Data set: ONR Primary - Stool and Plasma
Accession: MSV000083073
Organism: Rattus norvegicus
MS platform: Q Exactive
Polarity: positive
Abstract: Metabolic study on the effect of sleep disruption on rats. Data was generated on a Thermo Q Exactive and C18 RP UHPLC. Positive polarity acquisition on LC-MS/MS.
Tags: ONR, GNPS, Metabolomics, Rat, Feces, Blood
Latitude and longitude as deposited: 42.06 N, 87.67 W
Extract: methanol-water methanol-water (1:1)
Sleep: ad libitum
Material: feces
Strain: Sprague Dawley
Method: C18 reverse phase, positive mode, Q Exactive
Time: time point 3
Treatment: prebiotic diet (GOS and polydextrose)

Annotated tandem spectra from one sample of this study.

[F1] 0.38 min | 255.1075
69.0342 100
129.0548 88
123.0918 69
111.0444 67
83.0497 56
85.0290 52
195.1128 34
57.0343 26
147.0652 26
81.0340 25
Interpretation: Ion C9H19O8+, likely [M+H]+ of C9H18O8; structure open.
Ranked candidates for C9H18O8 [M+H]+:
O=C(CCO)OCC(O)C(O)C(O)C(O)CO (in silico), p=0.10
CC(O)C(=O)OCC(O)C(O)C(O)C(O)CO, p=0.07
CC(OCC(O)C(O)C(O)C(O)CO)C(=O)O, p=0.04
OCC(O)C(O)C1OC(CO)C(O)C(O)C1O, p=0.03
none of these, p=0.76

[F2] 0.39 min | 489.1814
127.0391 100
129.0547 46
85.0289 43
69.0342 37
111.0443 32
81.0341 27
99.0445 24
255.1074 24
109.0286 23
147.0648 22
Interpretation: Ion C18H33O15+, likely [M+H]+ of C18H32O15; structure open.

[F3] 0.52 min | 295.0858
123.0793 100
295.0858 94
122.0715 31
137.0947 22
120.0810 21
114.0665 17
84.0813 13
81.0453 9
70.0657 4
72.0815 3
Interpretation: Ion C12H15N4O3S+, likely [M+H]+ of C12H14N4O3S; structure open.
Ranked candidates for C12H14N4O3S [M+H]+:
Cc1ncc(Cn2c(C)c(CC(=O)O)sc2=O)c(N)n1 (in silico), p=0.13
none of these, p=0.87

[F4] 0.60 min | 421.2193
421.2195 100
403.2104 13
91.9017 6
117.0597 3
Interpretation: The ion is C21H34NaO7+.

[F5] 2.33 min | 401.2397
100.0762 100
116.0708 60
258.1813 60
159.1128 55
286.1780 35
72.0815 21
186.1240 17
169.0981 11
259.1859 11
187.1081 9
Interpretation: Ion C18H33N4O6+, likely [M+H]+ of C18H32N4O6; structure open. Class: Carboxylic acids and derivatives.

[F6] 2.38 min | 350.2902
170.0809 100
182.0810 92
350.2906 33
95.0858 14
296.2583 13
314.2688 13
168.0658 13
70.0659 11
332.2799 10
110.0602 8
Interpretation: Formula only (level 4): C18H39NO5, [M+H]+.

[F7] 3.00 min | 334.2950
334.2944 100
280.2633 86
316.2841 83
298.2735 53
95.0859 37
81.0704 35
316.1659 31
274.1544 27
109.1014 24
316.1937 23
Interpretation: Tentative composition C18H40NO4+.

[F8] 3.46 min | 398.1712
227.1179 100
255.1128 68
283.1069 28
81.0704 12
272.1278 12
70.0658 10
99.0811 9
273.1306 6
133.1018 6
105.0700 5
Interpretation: Ion C21H24N3O5+, likely [M+H]+ of C21H23N3O5; structure open. Class: Carboxylic acids and derivatives.

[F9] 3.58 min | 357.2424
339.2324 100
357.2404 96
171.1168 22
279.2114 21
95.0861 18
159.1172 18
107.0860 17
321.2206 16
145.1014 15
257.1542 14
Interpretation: No confident match or formula.

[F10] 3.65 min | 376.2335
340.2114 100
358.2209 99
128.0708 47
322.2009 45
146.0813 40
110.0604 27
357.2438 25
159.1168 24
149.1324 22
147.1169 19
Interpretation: Ion C18H34NO7+, likely [M+H]+ of C18H33NO7; structure open.

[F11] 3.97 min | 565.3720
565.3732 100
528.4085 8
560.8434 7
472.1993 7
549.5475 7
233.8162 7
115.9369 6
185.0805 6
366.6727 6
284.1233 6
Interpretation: No annotation.

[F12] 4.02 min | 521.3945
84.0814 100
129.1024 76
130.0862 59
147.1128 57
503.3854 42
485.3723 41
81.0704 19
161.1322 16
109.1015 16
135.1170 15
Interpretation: Ion C30H53N2O5+, likely [M+H]+ of C30H52N2O5; structure open. Class: Steroids and steroid derivatives.

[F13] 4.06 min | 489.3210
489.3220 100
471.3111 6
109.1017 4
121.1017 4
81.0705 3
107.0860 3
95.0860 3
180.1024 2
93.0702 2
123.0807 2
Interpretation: The ion is C29H45O6+.
Ranked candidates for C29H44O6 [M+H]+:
Camphoratin A, C=C(CCC(C)C1CCC2C3=C(C(=O)C(O)C21C)C1(C)CCC(O)C(C)C1CC3O)C(C)C(=O)O, p=0.06
CC(=O)OC1CCC2(C)C(CCC3C2CC(=O)C2(C)C3CC3(O)OC4(CCC(C)CO4)C(C)C32)C1, p=0.04
none of these, p=0.90

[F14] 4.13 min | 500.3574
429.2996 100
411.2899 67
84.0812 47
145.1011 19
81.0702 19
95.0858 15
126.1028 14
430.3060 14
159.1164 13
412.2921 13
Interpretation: The ion is C27H50NO7+. Class: Steroids and steroid derivatives.

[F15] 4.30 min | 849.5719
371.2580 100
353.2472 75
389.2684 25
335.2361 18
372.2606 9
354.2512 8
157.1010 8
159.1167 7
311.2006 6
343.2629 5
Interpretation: The ion is C48H81O12+. Class: Steroids and steroid derivatives.
Ranked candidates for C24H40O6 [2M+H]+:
CC(CCC(=O)O)C1CCC2C3C(O)C(O)C4CC(O)CCC4(C)C3CC(O)C12C, p=0.30
1beta-Hydroxycholic acid, CC(CCC(=O)O)C1CCC2C3C(O)CC4CC(O)CC(O)C4(C)C3CC(O)C12C, p=0.07
2b-Hydroxycholate, CC(CCC(=O)O)C1CCC2C3C(O)CC4CC(O)C(O)CC4(C)C3CC(O)C12C, p=0.06
CC(CCC(=O)O)C1CCC2C3C(O)CC4(O)CC(O)CCC4(C)C3CC(O)C12C, p=0.04
none of these, p=0.53

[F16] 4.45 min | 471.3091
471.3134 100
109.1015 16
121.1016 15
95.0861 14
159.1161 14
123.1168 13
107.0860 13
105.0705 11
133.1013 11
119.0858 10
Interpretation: Formula C29H42O5 ([M+H]+), rings plus double bonds: 9. No structure assigned.

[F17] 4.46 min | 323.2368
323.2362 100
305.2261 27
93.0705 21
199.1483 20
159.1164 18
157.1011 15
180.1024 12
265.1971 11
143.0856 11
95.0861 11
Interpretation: The ion is C23H31O+. Class: Steroids and steroid derivatives.
Ranked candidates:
C#CC1(C(C)=O)CCC2C3CCC4CC(=O)CCC4(C)C3CCC21C as [M+H-H2O]+, p=0.12
CC12CCC(=O)CC1CCC1C2CCC2(C)C1CCC21CCCC(=O)O1 as [M+H-2H2O]+, p=0.04
CC12CCC(=O)CC1CCC1C2CCC2(C)C(c3ccoc3)CCC12 as [M+H-H2O]+, p=0.04
Pregnenolone acetate, CC(=O)OC1CCC2(C)C(=CCC3C2CCC2(C)C(C(C)=O)CCC32)C1 as [M+H-2H2O]+, p=0.04
none of these, p=0.76

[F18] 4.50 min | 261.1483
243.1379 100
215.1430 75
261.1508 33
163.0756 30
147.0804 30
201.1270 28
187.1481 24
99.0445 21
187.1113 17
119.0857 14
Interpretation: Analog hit: Terrecyclic Acid | C=C1C(=O)CC2C3CCC(C(=O)O)C12CC3(C)C | [M+H]+ | delta +12.0000 | +C. That gives C16H20O3 ([M+H]+). The formula is firmer than the structure.

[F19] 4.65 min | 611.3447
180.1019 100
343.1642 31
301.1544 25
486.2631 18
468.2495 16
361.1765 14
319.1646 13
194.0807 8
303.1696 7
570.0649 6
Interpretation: Ion C33H47N4O7+, likely [M+H]+ of C33H46N4O7; structure open. Class: Tetrapyrroles and derivatives.

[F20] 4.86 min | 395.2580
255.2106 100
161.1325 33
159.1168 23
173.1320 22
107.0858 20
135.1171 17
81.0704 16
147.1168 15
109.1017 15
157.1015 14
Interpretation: The ion is C26H35O3+. Another ion of the same compound would help confirm this.

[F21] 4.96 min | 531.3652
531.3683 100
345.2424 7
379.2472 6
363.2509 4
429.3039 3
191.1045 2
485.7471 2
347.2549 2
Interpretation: The ion is C30H52NaO6+.

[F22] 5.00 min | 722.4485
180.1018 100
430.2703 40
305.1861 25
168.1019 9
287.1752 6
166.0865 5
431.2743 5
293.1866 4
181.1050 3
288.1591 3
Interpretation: Unknown.

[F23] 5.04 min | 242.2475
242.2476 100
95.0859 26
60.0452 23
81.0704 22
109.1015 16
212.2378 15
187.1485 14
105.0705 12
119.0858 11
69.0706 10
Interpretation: The ion is C15H32NO+.
Ranked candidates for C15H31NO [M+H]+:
2-aminopentadec-4-en-1-ol, CCCCCCCCCCC=CCC(N)CO, p=0.40
2-oxopentadecanylammonium chloride, CCCCCCCCCCCCCC(=O)CN, p=0.04
none of these, p=0.56

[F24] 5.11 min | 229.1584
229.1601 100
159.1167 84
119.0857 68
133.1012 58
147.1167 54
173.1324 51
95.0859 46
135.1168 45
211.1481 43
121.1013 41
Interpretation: Level 3: related to the [M+H-H2O]+ ion of Sclareolide, CC1(C)CCCC2(C)C1CCC1(C)OC(=O)CC12, with -H4 (-4.0313 Da). Ion formula C16H21O+. The link is tentative.

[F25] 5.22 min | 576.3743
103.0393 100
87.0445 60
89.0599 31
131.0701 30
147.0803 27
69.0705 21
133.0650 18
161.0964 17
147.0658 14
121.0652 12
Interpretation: Ion C29H54NO10+, likely [M+NH4]+ of C29H50O10; structure open.

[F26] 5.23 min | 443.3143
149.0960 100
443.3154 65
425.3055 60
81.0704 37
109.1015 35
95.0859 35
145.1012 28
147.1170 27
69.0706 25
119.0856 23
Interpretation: Level 3: related to the [M+H]+ ion of 9-acetyl-17-hydroxy-10,14-dimethyl-20-oxahexacyclo[11.9.0.0<2,10>.0<4,9>.0<14, 19>.0<19,21>]docosane, CC(=O)C12CCCCC1CC1C3CC4OC45CC(O)CCC5(C)C3CCC12C, with +C3H4O (+56.0262 Da). That gives C28H42O4 ([M+H]+). Treat the relationship as a lead only.

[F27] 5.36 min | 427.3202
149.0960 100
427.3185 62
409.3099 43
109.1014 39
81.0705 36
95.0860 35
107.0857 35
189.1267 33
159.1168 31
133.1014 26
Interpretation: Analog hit: 9-acetyl-17-hydroxy-10,14-dimethyl-20-oxahexacyclo[11.9.0.0<2,10>.0<4,9>.0<14, 19>.0<19,21>]docosane | CC(=O)C12CCCCC1CC1C3CC4OC45CC(O)CCC5(C)C3CCC12C | [M+H-H2O]+ | delta +58.0419 | +C3H6O. Ion formula C28H43O3+. The link is tentative.

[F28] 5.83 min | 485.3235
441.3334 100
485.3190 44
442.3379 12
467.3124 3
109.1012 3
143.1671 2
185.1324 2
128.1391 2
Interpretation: Ion C28H46NaO5+, likely [M+Na]+ of C28H46O5; structure open. Class: Steroids and steroid derivatives.

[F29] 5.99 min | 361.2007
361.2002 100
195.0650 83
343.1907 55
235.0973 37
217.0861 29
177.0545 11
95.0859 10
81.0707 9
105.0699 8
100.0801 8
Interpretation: The ion is C21H29O5+.

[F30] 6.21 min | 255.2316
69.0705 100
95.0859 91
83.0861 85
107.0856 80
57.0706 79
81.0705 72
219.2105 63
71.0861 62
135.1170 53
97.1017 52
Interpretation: The ion is C16H31O2+. Class: Fatty Acyls.
